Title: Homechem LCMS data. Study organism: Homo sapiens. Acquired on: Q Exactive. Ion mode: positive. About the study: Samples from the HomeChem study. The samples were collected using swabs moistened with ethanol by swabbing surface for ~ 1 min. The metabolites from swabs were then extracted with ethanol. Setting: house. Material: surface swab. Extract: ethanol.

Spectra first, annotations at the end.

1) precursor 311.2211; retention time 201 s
293.1737|56; 275.1638|35; 225.1114|32 C12H17O4+ (loss of C6H14); 185.1322|31; 175.1482|43 C13H19+; 171.1165|69 C13H15+;
167.1065|100 C10H15O2+; 149.0960|43 C10H13O+; 145.1008|32 C11H13+; 139.0750|29 C8H11O2+; 137.0959|30 C9H13O+; 135.0802|30;
133.1010|39 C10H13+; 125.0960|59; 125.0597|32 C7H9O2+; 123.0805|31 C8H11O+; 121.1010|41 C9H13+; 119.0854|56 C9H11+;
111.0803|49 C7H11O+; 109.1009|30 C8H13+; 109.0647|62 C7H9O+; 107.0853|88 C8H11+; 105.0698|49 C8H9+; 99.0439|56 C5H7O2+;
97.0646|33 C6H9O+; 95.0854|37 C7H11+; 93.0699|38 C7H9+; 81.0699|36 C6H9+
2) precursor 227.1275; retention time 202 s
227.1262|67 C12H19O4+ precursor; 209.1171|19 C12H17O3+ (loss of H2O); 191.1064|37 C12H15O2+ (loss of 2 H2O); 181.1220|61 C11H17O2+ (loss of CH2O2); 167.0703|17 C9H11O3+ (loss of C3H8O); 163.1115|76 C11H15O+ (loss of CH2O2 + H2O);
153.1272|71 C10H17O+ (loss of C2H2O3); 151.1116|26 C10H15O+ (loss of C2H4O3); 149.0958|18 C10H13O+ (loss of C2H6O3); 145.1011|32 C11H13+ (loss of CH6O4); 135.1165|47 C10H15+ (loss of C2H4O4); 135.0803|23;
125.0959|80; 123.0803|21 C8H11O+; 121.1010|27 C9H13+; 119.0857|21 C9H11+; 111.0803|43 C7H11O+; 111.0440|100 C6H7O2+;
109.1010|31 C8H13+; 107.0854|50 C8H11+; 97.1011|22 C7H13+; 97.0648|24 C6H9O+; 95.0854|20 C7H11+; 95.0490|20 C6H7O+;
93.0698|40 C7H9+; 83.0491|46 C5H7O+; 81.0699|31 C6H9+; 79.0543|28 C6H7+
3) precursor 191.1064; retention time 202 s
191.1063|100 C12H15O2+ precursor; 173.1318|3; 173.0958|25 C12H13O+ (loss of H2O); 163.1115|45 C11H15O+ (loss of CO); 155.0852|4 C12H11+ (loss of 2 H2O); 149.0958|7 C10H13O+ (loss of C2H2O);
147.1165|11 C11H15+ (loss of CO2); 145.1009|71 C11H13+ (loss of CH2O2); 135.1165|10 C10H15+ (loss of C2O2); 133.1009|6 C10H13+ (loss of C2H2O2); 131.0853|15 C10H11+ (loss of C2H4O2); 129.0695|4 C10H9+ (loss of C2H6O2);
121.1010|9 C9H13+ (loss of C3H2O2); 121.0646|3 C8H9O+ (loss of C4H6O); 119.0853|12 C9H11+ (loss of C3H4O2); 117.0696|6 C9H9+ (loss of C3H6O2); 109.0646|50 C7H9O+ (loss of C5H6O); 107.0854|8 C8H11+ (loss of C4H4O2);
105.0697|16 C8H9+ (loss of C4H6O2); 95.0490|3 C6H7O+ (loss of C6H8O); 93.0697|8 C7H9+ (loss of C5H6O2); 91.0540|6 C7H7+; 83.0491|4 C5H7O+; 81.0699|5 C6H9+;
79.0543|5 C6H7+
4) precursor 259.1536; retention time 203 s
259.1531|67 C13H23O5+ precursor; 203.1274|74 C10H19O4+ (loss of C3H4O); 185.1169|12 C10H17O3+ (loss of C3H6O2); 167.1067|4 C10H15O2+ (loss of C3H8O3); 149.0959|11 C10H13O+; 139.1115|100 C9H15O+;
131.0854|8 C10H11+; 121.1010|85 C9H13+; 111.1166|14 C8H15+; 107.0854|8 C8H11+; 97.1011|24 C7H13+; 97.0647|19 C6H9O+;
95.0854|17 C7H11+; 93.0698|37 C7H9+; 83.0492|9 C5H7O+; 81.0699|39 C6H9+; 79.0543|14 C6H7+
5) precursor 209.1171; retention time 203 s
209.1169|84 C12H17O3+ precursor; 191.1426|21; 191.1064|100 C12H15O2+ (loss of H2O); 177.0544|23; 173.0959|21 C12H13O+ (loss of 2 H2O); 163.1116|72 C11H15O+ (loss of CH2O2);
153.0908|18 C9H13O2+ (loss of C3H4O); 151.1116|46 C10H15O+ (loss of C2H2O2); 149.0960|36 C10H13O+ (loss of C2H4O2); 149.0597|32 C9H9O2+ (loss of C3H8O); 145.1010|68 C11H13+ (loss of CH2O2 + H2O); 135.1167|26 C10H15+ (loss of C2H2O3);
133.1010|29 C10H13+ (loss of C2H4O3); 131.0854|22 C10H11+ (loss of C2H6O3); 125.0596|22 C7H9O2+ (loss of C5H8O); 123.0803|29 C8H11O+ (loss of C4H6O2); 121.1010|25 C9H13+ (loss of C3H4O3); 121.0647|37 C8H9O+ (loss of C4H8O2);
119.0853|20 C9H11+ (loss of C3H6O3); 111.0804|22 C7H11O+ (loss of C5H6O2); 111.0440|42 C6H7O2+ (loss of C6H10O); 109.0647|44 C7H9O+; 107.0854|32 C8H11+; 105.0698|23 C8H9+;
99.0440|37 C5H7O2+; 93.0698|37 C7H9+; 83.0492|22 C5H7O+; 81.0700|25 C6H9+
6) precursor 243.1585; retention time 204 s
243.1573|28 C13H23O4+ precursor; 197.1327|4; 187.1327|32 C10H19O3+ (loss of C3H4O); 183.1170|5; 179.0699|11; 169.1227|7 C10H17O2+ (loss of C3H6O2);
155.0700|6 C8H11O3+ (loss of C5H12O); 151.1118|12 C10H15O+ (loss of C3H8O3); 151.0752|13; 140.0465|5; 133.1010|35 C10H13+; 125.0959|9;
123.1166|100 C9H15+; 123.0803|24 C8H11O+; 119.0855|6 C9H11+; 111.0800|11 C7H11O+; 109.1010|9 C8H13+; 107.0852|7 C8H11+;
105.0699|12 C8H9+; 97.1011|6 C7H13+; 95.0854|12 C7H11+; 95.0490|4 C6H7O+; 93.0698|14 C7H9+; 91.0541|6 C7H7+;
83.0855|18 C6H11+; 81.0699|56 C6H9+; 79.0543|6 C6H7+
7) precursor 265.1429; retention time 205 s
265.1428|100 C15H21O4+ precursor; 247.1324|42 C15H19O3+ (loss of H2O); 229.1221|8 C15H17O2+ (loss of 2 H2O); 223.1325|7 C13H19O3+ (loss of C2H2O); 207.1013|8 C12H15O3+ (loss of C3H6O); 205.1221|43 C13H17O2+ (loss of C2H4O2);
189.0908|6 C12H13O2+ (loss of C3H8O2); 187.1114|15 C13H15O+ (loss of C2H6O3); 177.1273|6 C12H17O+ (loss of C3H4O3); 167.1066|10 C10H15O2+ (loss of C5H6O2); 165.0907|11 C10H13O2+; 163.1116|8 C11H15O+;
161.0957|8 C11H13O+; 159.1166|7 C12H15+; 149.0959|8 C10H13O+; 147.0800|8 C10H11O+; 145.1010|8 C11H13+; 137.0961|6 C9H13O+;
135.0801|9; 123.0802|8 C8H11O+; 121.0646|10 C8H9O+; 119.0853|9 C9H11+; 109.0647|8 C7H9O+; 105.0697|6 C8H9+;
101.0595|7 C5H9O2+; 99.0439|25 C5H7O2+; 95.0491|8 C6H7O+; 93.0698|7 C7H9+
8) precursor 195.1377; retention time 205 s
195.1376|74 C12H19O2+ precursor; 177.1271|56 C12H17O+ (loss of H2O); 177.0903|19; 159.1167|53 C12H15+ (loss of 2 H2O); 151.1115|23 C10H15O+ (loss of C2H4O); 149.1325|36 C11H17+ (loss of CH2O2);
149.0959|49 C10H13O+ (loss of C2H6O); 135.1166|100 C10H15+ (loss of C2H4O2); 135.0802|67; 133.1011|26 C10H13+ (loss of C2H6O2); 131.0853|34 C10H11+ (loss of C2H8O2); 123.0803|22 C8H11O+ (loss of C4H8O);
121.1010|65 C9H13+ (loss of C3H6O2); 121.0647|25 C8H9O+ (loss of C4H10O); 119.0853|18 C9H11+ (loss of C3H8O2); 109.0646|24 C7H9O+ (loss of C5H10O); 107.0854|86 C8H11+ (loss of C4H8O2); 105.0696|25 C8H9+ (loss of C4H10O2);
101.0596|38 C5H9O2+ (loss of C7H10); 99.0439|26 C5H7O2+ (loss of C7H12); 97.0646|24 C6H9O+ (loss of C6H10O); 95.0855|30 C7H11+; 95.0490|24 C6H7O+; 93.0698|65 C7H9+;
85.0648|42 C5H9O+; 85.0284|17 C4H5O2+; 81.0699|73 C6H9+; 79.0543|27 C6H7+
9) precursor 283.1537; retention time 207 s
283.1523|20 C15H23O5+ precursor; 265.1430|100 C15H21O4+ (loss of H2O); 247.1325|61 C15H19O3+ (loss of 2 H2O); 229.1218|11 C15H17O2+ (loss of 3 H2O); 223.1326|67 C13H19O3+ (loss of C2H4O2); 205.1221|65 C13H17O2+ (loss of C2H6O3);
187.1113|15 C13H15O+ (loss of C2H8O4); 183.1017|14 C10H15O3+; 167.1065|10 C10H15O2+; 165.0908|16 C10H13O2+; 163.1116|16 C11H15O+; 159.1165|8 C12H15+;
149.0959|9 C10H13O+; 147.0801|9 C10H11O+; 145.1008|12 C11H13+; 137.0960|21 C9H13O+; 129.0545|9 C6H9O3+; 123.0803|9 C8H11O+;
119.0855|8 C9H11+; 111.0803|8 C7H11O+; 109.0647|12 C7H9O+; 107.0853|8 C8H11+; 101.0596|46 C5H9O2+; 99.0439|69 C5H7O2+;
95.0855|10 C7H11+; 95.0490|9 C6H7O+; 93.0698|12 C7H9+; 83.0491|9 C5H7O+
10) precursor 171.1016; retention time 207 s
171.1013|16 C9H15O3+ precursor; 156.0933|57; 153.0908|13 C9H13O2+ (loss of H2O); 153.0179|12; 143.0852|39; 143.0701|100 C7H11O3+ (loss of C2H4);
141.0699|5; 139.0388|16; 135.0802|7; 129.0699|11; 128.0620|9; 125.0958|28;
125.0595|36 C7H9O2+ (loss of C2H6O); 111.0802|20 C7H11O+ (loss of C2H4O2); 111.0440|15 C6H7O2+ (loss of C3H8O); 107.0854|18 C8H11+ (loss of CH2O2 + H2O); 107.0491|9 C7H7O+ (loss of C2H8O2); 100.1117|5;
97.1011|19 C7H13+ (loss of C2H2O3); 97.0648|62 C6H9O+ (loss of C3H6O2); 95.0490|14 C6H7O+ (loss of C3H8O2); 93.0696|9 C7H9+ (loss of C2H6O3); 89.0707|5; 83.0856|14 C6H11+ (loss of C3H4O3);
83.0491|14 C5H7O+ (loss of C4H8O2); 81.0697|7 C6H9+ (loss of C3H6O3); 81.0335|12 C5H5O+ (loss of C4H10O2); 79.0543|61 C6H7+ (loss of C3H8O3)
11) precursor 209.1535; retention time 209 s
209.1533|61 C13H21O2+ precursor; 191.1427|12 C13H19O+ (loss of H2O); 173.1322|12 C13H17+ (loss of 2 H2O); 165.1272|100 C11H17O+ (loss of C2H4O); 163.1116|11 C11H15O+ (loss of C2H6O); 153.0907|19 C9H13O2+ (loss of C4H8);
151.1115|34 C10H15O+ (loss of C3H6O); 149.1323|16 C11H17+ (loss of C2H4O2); 149.0959|19 C10H13O+ (loss of C3H8O); 149.0596|11; 145.1010|11 C11H13+ (loss of C2H8O2); 135.1166|13 C10H15+ (loss of C3H6O2);
135.0802|10; 133.1009|23 C10H13+ (loss of C3H8O2); 123.0802|24 C8H11O+ (loss of C5H10O); 121.1010|21 C9H13+ (loss of C4H8O2); 121.0646|12 C8H9O+ (loss of C5H12O); 111.0802|9 C7H11O+ (loss of C6H10O);
109.1011|13 C8H13+; 109.0646|22 C7H9O+; 107.0854|24 C8H11+; 105.0697|10 C8H9+; 99.0803|16 C6H11O+; 99.0439|35 C5H7O2+;
95.0854|16 C7H11+; 95.0490|12 C6H7O+; 93.0698|21 C7H9+; 81.0699|12 C6H9+
12) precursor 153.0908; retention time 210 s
153.0908|80 C9H13O2+ precursor; 135.0802|26; 125.0959|14; 117.0696|5 C9H9+ (loss of 2 H2O); 111.0803|100 C7H11O+ (loss of C2H2O); 111.0440|5 C6H7O2+ (loss of C3H6);
109.0647|11 C7H9O+ (loss of C2H4O); 107.0854|25 C8H11+ (loss of CH2O2); 95.0490|9 C6H7O+ (loss of C3H6O); 93.0698|25 C7H9+ (loss of C2H4O2); 91.0541|6 C7H7+ (loss of C2H6O2); 81.0699|7 C6H9+ (loss of C3H4O2);
79.0543|13 C6H7+ (loss of C3H6O2)
13) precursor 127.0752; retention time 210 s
127.0749|14 C7H11O2+ precursor; 109.1010|15; 109.0647|8 C7H9O+ (loss of H2O); 99.0803|5 C6H11O+ (loss of CO); 85.0648|4 C5H9O+ (loss of C2H2O); 83.0492|100 C5H7O+ (loss of C2H4O);
81.0699|17 C6H9+ (loss of CH2O2); 79.0543|5 C6H7+ (loss of CH4O2)
14) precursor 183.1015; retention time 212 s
183.1014|37 C10H15O3+ precursor; 165.0908|100 C10H13O2+ (loss of H2O); 155.1064|11 C9H15O2+ (loss of CO); 155.0699|10 C8H11O3+ (loss of C2H4); 147.0802|45 C10H11O+ (loss of 2 H2O); 141.0908|7 C8H13O2+ (loss of C2H2O);
140.0465|9; 137.1322|19; 137.0959|34 C9H13O+ (loss of CH2O2); 137.0596|4 C8H9O2+ (loss of C2H6O); 127.0753|7 C7H11O2+ (loss of C3H4O); 125.0596|40 C7H9O2+ (loss of C3H6O);
123.0802|89 C8H11O+ (loss of C2H4O2); 123.0439|24 C7H7O2+ (loss of C3H8O); 121.0645|4 C8H9O+ (loss of C2H6O2); 119.0854|28 C9H11+ (loss of CH2O2 + H2O); 109.1011|14 C8H13+ (loss of C2H2O3); 109.0647|14 C7H9O+ (loss of C3H6O2);
105.0697|11 C8H9+ (loss of C2H6O3); 99.0439|47 C5H7O2+ (loss of C5H8O); 97.0647|29 C6H9O+ (loss of C4H6O2); 95.0854|45 C7H11+ (loss of C3H4O3); 95.0490|59 C6H7O+ (loss of C4H8O2); 93.0698|23 C7H9+ (loss of C3H6O3);
91.0541|6 C7H7+ (loss of C3H8O3); 85.0284|15 C4H5O2+ (loss of C6H10O); 81.0699|21 C6H9+; 79.0544|6 C6H7+
15) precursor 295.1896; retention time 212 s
295.1896|90 C17H27O4+ precursor; 277.1790|82 C17H25O3+ (loss of H2O); 259.1691|42 C17H23O2+ (loss of 2 H2O); 237.0909|41; 209.1169|93 C12H17O3+ (loss of C5H10O); 195.1013|80 C11H15O3+;
183.1015|37 C10H15O3+; 167.1065|100 C10H15O2+; 153.0909|54 C9H13O2+; 151.1116|91 C10H15O+; 149.0959|59 C10H13O+; 145.1010|31 C11H13+;
139.1115|39 C9H15O+; 139.0751|48 C8H11O2+; 135.0803|33; 133.1010|44 C10H13+; 125.0960|79; 125.0596|54 C7H9O2+;
121.1010|37 C9H13+; 119.0853|28 C9H11+; 111.0803|59 C7H11O+; 109.1010|52 C8H13+; 109.0647|32 C7H9O+; 107.0854|45 C8H11+;
101.0596|44 C5H9O2+; 95.0854|40 C7H11+; 93.0698|42 C7H9+; 81.0700|29 C6H9+
16) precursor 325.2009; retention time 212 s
325.1990|44 C18H29O5+ precursor; 307.1898|15 C18H27O4+ (loss of H2O); 307.1537|9; 289.1791|10 C18H25O3+ (loss of 2 H2O); 289.1430|17; 209.1167|22 C12H17O3+;
205.1223|11 C13H17O2+; 183.1013|14 C10H15O3+; 167.0701|100 C9H11O3+; 165.0912|12 C10H13O2+; 163.1115|8 C11H15O+; 161.0963|8 C11H13O+;
137.0957|9 C9H13O+; 135.0800|9; 127.1115|8 C8H15O+; 125.0960|11; 123.0803|16 C8H11O+; 121.1011|9 C9H13+;
121.0645|9 C8H9O+; 119.0855|12 C9H11+; 109.0646|10 C7H9O+; 107.0853|10 C8H11+; 99.0440|30 C5H7O2+; 97.0646|11 C6H9O+;
95.0854|9 C7H11+; 95.0491|8 C6H7O+; 93.0697|9 C7H9+; 81.0700|11 C6H9+
17) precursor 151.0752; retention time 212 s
151.0751|10 C9H11O2+ precursor; 133.0645|4 C9H9O+ (loss of H2O); 123.0801|100 C8H11O+ (loss of CO); 105.0697|29 C8H9+ (loss of CH2O2); 95.0853|13 C7H11+ (loss of C2O2); 79.0543|5 C6H7+ (loss of C3H4O2)
18) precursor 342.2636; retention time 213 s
342.2635|100 C19H36NO4+ precursor; 203.1275|2 C10H19O4+; 140.1432|14 C9H18N+; 123.1166|28 C9H15+; 95.0854|2 C7H11+; 84.0808|6 C5H10N+;
81.0699|12 C6H9+
19) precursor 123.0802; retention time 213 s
123.0802|100 C8H11O+ precursor; 105.0698|4 C8H9+ (loss of H2O); 95.0854|25 C7H11+ (loss of CO); 95.0490|4 C6H7O+ (loss of C2H4); 93.0698|5 C7H9+ (loss of CH2O); 81.0699|15 C6H9+ (loss of C2H2O);
79.0543|8 C6H7+ (loss of C2H4O)
20) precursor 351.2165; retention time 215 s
351.2144|100 C20H31O5+ precursor; 333.2052|8 C20H29O4+ (loss of H2O); 333.1685|5; 183.1013|4 C10H15O3+; 167.1064|5 C10H15O2+; 165.0906|5 C10H13O2+;
163.1113|4 C11H15O+; 153.0907|9 C9H13O2+; 149.0960|7 C10H13O+; 147.1167|5 C11H15+; 145.1011|5 C11H13+; 139.0752|4 C8H11O2+;
135.0802|6; 125.0959|6; 125.0596|4 C7H9O2+; 123.0802|6 C8H11O+; 121.1010|5 C9H13+; 121.0647|5 C8H9O+;
119.0853|6 C9H11+; 111.0802|6 C7H11O+; 109.0647|9 C7H9O+; 107.0854|7 C8H11+; 101.0596|5 C5H9O2+; 99.0439|17 C5H7O2+;
97.0648|5 C6H9O+; 95.0854|5 C7H11+; 93.0698|6 C7H9+; 81.0699|4 C6H9+
21) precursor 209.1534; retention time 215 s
209.1533|73 C13H21O2+ precursor; 191.1428|44 C13H19O+ (loss of H2O); 191.1062|41; 177.0545|40; 173.1324|28 C13H17+ (loss of 2 H2O); 163.1115|45 C11H15O+ (loss of C2H6O);
153.0907|39 C9H13O2+ (loss of C4H8); 151.1116|100 C10H15O+ (loss of C3H6O); 149.1323|31 C11H17+ (loss of C2H4O2); 149.0959|56 C10H13O+ (loss of C3H8O); 149.0596|62; 145.1011|34 C11H13+ (loss of C2H8O2);
135.1165|26 C10H15+ (loss of C3H6O2); 135.0802|41; 133.1009|58 C10H13+ (loss of C3H8O2); 131.0853|34 C10H11+ (loss of C3H10O2); 125.0596|30 C7H9O2+ (loss of C6H12); 123.0803|55 C8H11O+ (loss of C5H10O);
121.1010|73 C9H13+ (loss of C4H8O2); 121.0646|53 C8H9O+ (loss of C5H12O); 109.0647|30 C7H9O+; 107.0854|59 C8H11+; 106.0411|25 C7H6O+•; 99.0439|54 C5H7O2+;
95.0854|32 C7H11+; 95.0491|29 C6H7O+; 93.0698|61 C7H9+; 81.0699|32 C6H9+
22) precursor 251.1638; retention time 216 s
251.1630|100 C15H23O3+ precursor; 233.1533|48 C15H21O2+ (loss of H2O); 215.1428|37 C15H19O+ (loss of 2 H2O); 193.1220|28 C12H17O2+ (loss of C3H6O); 191.1427|31 C13H19O+ (loss of C2H4O2); 175.1115|68 C12H15O+ (loss of C3H8O2);
173.1322|27 C13H17+ (loss of C2H6O3); 157.1011|29 C12H13+ (loss of C3H10O3); 149.0959|27 C10H13O+; 147.1164|30 C11H15+; 145.1011|35 C11H13+; 135.0801|48;
133.1010|35 C10H13+; 131.0851|24 C10H11+; 125.0959|63; 123.0802|50 C8H11O+; 121.1011|24 C9H13+; 121.0645|30 C8H9O+;
119.0854|31 C9H11+; 109.0647|56 C7H9O+; 107.0854|43 C8H11+; 105.0697|40 C8H9+; 99.0439|97 C5H7O2+; 97.0647|25 C6H9O+;
95.0855|27 C7H11+; 93.0698|48 C7H9+; 85.0648|39 C5H9O+; 81.0699|33 C6H9+

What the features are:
1 (311.2211): The ion is C18H31O4+. Estimated probability 1.00.
2 (227.1275): The ion is C12H19O4+. Estimated probability 1.00.
3 (191.1064): The ion is C12H15O2+. Estimated probability 1.00.
4 (259.1536): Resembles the [M+H]+ spectrum of 10-Methoxy-10-oxodecanoic acid (COC(=O)CCCCCCCCC(=O)O, m/z 217.1434); the precursor differs by +C2H2O. So [M+H]+ of C13H22O5. The link is tentative.
5 (209.1171): The ion is C12H17O3+.
6 (243.1585): C13H23O4+; most likely C13H22O4 as [M+H]+. No structure assigned.
7 (265.1429): The ion is C15H21O4+. Estimated probability 1.00.
8 (195.1377): The ion is C12H19O2+. Estimated probability 1.00.
9 (283.1537): The ion is C15H23O5+.
10 (171.1016): The ion is C9H15O3+. Estimated probability 0.99.
11 (209.1535): The ion is C13H21O2+. Estimated probability 1.00.
12 (153.0908): The ion is C9H13O2+. Estimated probability 1.00.
13 (127.0752): The ion is C7H11O2+. Estimated probability 1.00.
14 (183.1015): The ion is C10H15O3+. Estimated probability 1.00.
15 (295.1896): The ion is C17H27O4+. Estimated probability 0.99.
16 (325.2009): The ion is C18H29O5+. Estimated probability 0.93.
17 (151.0752): The ion is C9H11O2+.
18 (342.2636): The ion is C19H36NO4+. Likely class: Fatty Acyls.
19 (123.0802): The ion is C8H11O+.
20 (351.2165): The ion is C20H31O5+. Estimated probability 1.00.
21 (209.1534): The ion is C13H21O2+. Estimated probability 1.00.
22 (251.1638): C15H23O3+; most likely C15H22O3 as [M+H]+. No structure assigned. Estimated probability 0.80.
